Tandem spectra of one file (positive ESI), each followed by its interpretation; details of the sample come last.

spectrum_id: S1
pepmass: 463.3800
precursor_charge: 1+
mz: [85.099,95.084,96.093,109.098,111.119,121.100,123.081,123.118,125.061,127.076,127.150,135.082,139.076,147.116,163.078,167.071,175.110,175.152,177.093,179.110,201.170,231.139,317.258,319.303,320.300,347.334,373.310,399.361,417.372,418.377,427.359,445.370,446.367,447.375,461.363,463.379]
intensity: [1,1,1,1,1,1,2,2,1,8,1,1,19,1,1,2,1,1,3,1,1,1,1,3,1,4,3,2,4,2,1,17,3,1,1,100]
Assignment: Assigned ions: 445.370 C29H49O3+, 139.076 C8H11O2+. The ion is C29H51O4+. Confidence 0.99. Retention 11.9 min.

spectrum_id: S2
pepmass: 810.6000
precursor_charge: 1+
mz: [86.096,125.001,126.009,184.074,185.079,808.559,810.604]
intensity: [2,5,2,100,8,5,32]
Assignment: Lipid: PC 38:4 (C46H84NO8P, [M+H]+). Retention 11.8 min.

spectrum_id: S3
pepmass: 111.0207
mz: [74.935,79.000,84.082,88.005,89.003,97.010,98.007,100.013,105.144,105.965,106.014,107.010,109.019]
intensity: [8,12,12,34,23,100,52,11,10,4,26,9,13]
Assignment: No confident match or formula. Retention 11.9 min.

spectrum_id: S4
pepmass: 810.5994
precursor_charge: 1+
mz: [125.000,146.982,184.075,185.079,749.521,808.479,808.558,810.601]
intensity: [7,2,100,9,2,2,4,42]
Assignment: Ion C46H85NO8P+, likely [M+H]+ of C46H84NO8P; structure open. Confidence 0.94. Retention 11.2 min.

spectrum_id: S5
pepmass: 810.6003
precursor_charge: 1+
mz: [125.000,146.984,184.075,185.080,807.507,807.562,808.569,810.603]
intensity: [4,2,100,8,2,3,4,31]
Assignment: Ion C46H85NO8P+, likely [M+H]+ of C46H84NO8P; structure open. Confidence 0.95. Retention 11.8 min.

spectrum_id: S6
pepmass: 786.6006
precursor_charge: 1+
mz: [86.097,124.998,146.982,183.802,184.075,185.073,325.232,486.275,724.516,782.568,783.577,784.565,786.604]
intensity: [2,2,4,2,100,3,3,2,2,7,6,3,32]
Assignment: The ion is C44H85NO8P+. Confidence 0.98. Retention 11.9 min.

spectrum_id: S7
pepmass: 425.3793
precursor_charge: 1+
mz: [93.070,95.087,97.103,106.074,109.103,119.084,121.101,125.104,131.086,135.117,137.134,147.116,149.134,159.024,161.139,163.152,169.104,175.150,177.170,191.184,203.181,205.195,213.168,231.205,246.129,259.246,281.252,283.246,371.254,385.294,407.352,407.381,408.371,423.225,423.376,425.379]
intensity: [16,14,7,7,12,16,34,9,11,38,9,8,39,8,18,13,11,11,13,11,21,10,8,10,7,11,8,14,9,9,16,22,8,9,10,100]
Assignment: Fragments: 149.134 C11H17+, 135.117 C10H15+, 121.101 C9H13+. The ion is C30H49O+. Confidence 0.98. Retention 11.0 min.
Possible structures (probability): Lupenone, C=C(C)C1CCC2(C)CCC3(C)C(CCC4C5(C)CCC(=O)C(C)(C)C5CCC43C)C12 as [M+H]+ 7%; C=C(C)C1CCC=C2CCC3(C)C(CCC4C5(C)CCC(O)C(C)(C)C5CCC43C)C21 as [M+H]+ 4%; Uvaol, CC1CCC2(CO)CCC3(C)C(=CCC4C5(C)CCC(O)C(C)(C)C5CCC43C)C2C1C as [M+H-H2O]+ 3%; CC1CCC2(C)CCC3(C)C(=CCC4C5(C)CCCC(C)(C)C5CCC43C)C2C1C=O as [M+H]+ 3%; none of these 83%

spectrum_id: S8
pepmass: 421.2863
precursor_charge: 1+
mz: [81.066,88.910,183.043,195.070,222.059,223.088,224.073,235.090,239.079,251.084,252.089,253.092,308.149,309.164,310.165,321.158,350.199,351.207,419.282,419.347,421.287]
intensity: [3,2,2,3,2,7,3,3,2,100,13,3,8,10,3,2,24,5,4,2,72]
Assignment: Peaks explained: 309.164 C19H21N2O2+, 251.084 C15H11N2O2+, 223.088 C14H11N2O+. Ion C27H37N2O2+, likely [M+H]+ of C27H36N2O2; structure open. Confidence 0.95. Retention 12.2 min.
Possible structures for C27H36N2O2 [M+H]+ (probability): 1-(2-ethylhexylamino)-4-(pentylamino)anthracene-9,10-dione, CCCCCNc1ccc(NCC(CC)CCCC)c2c1C(=O)c1ccccc1C2=O 10%; CCCCCCCCNc1ccc(NCCCCC)c2c1C(=O)c1ccccc1C2=O (in silico) 9%; CCCCC(CC)CNc1ccc(NCCC(C)C)c2c1C(=O)c1ccccc1C2=O 9%; none of these 72%

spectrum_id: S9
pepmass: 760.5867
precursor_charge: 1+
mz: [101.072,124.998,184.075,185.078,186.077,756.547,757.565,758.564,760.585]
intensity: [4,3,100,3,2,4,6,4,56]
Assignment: [M+H]+ of PC 34:1, C42H82NO8P (rule-based lipid annotation). Retention 10.8 min.

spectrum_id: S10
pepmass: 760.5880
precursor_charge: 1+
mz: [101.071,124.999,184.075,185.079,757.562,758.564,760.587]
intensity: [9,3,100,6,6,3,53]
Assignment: Lipid: PC 34:1 (C42H82NO8P, [M+H]+). Retention 11.3 min.

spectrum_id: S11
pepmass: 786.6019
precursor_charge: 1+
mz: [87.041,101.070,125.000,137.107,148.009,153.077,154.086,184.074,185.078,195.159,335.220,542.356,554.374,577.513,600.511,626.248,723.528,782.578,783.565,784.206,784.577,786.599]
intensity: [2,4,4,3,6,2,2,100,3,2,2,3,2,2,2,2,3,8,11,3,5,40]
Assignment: Lipid: PC 36:2 (C44H84NO8P, [M+H]+). Retention 12.1 min.

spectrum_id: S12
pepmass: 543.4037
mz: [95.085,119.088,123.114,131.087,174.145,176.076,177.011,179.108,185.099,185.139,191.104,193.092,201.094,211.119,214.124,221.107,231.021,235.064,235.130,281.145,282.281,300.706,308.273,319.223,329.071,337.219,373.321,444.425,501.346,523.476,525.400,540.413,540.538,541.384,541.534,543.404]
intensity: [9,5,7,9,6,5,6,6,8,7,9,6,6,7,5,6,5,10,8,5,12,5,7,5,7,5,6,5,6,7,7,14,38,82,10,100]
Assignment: Unknown. Retention 11.7 min.

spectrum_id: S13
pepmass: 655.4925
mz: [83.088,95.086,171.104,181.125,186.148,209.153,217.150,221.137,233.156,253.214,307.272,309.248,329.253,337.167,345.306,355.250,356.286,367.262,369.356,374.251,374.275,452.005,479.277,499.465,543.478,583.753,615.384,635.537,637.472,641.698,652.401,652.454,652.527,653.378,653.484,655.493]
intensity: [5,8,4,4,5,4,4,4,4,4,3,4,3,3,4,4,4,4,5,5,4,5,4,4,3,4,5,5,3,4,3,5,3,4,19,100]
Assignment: No confident match or formula. Retention 12.3 min.

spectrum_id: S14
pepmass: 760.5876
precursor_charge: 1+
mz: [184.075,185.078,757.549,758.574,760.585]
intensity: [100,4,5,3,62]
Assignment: Level 3: PC 34:1 | C42H82NO8P | [M+H]+. Retention 10.8 min.

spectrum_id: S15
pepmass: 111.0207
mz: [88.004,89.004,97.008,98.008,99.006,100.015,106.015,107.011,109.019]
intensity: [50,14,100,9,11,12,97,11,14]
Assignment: No annotation. Retention 11.8 min.

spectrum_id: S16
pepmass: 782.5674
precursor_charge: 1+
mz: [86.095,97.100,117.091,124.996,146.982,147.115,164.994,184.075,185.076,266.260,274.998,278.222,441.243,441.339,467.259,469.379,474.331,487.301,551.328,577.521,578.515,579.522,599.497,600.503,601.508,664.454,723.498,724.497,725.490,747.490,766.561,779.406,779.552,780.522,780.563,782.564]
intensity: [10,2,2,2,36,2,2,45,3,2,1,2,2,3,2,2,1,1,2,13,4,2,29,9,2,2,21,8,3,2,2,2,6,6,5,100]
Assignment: Fragment formulas: 724.497 C38H72NNaO8P+, 723.498 C39H73NaO8P+, 146.982 C2H5NaO4P+, 86.095 C5H12N+. The ion is C42H82NNaO8P+. Confidence 0.97. Retention 11.3 min.

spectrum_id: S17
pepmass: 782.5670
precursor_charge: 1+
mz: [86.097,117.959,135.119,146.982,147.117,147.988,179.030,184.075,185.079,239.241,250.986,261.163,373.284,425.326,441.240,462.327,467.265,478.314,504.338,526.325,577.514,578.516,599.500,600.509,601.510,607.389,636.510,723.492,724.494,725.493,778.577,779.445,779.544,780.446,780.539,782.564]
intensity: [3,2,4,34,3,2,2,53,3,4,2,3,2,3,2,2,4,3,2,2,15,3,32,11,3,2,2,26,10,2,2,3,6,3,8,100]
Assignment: Main product ions: 723.492 C39H73NaO8P+, 146.982 C2H5NaO4P+, 86.097 C5H12N+. The ion is C42H82NNaO8P+. Likely class: Glycerophospholipids. Confidence 1.00. Retention 11.3 min.

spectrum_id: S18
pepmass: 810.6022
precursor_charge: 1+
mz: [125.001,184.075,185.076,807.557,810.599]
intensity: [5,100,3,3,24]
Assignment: phosphatidylcholine; PC 38:4; C46H84NO8P; [M+H]+. Retention 11.2 min.

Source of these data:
Organism or sample type: Mus musculus
Instrument: maXis
Preparation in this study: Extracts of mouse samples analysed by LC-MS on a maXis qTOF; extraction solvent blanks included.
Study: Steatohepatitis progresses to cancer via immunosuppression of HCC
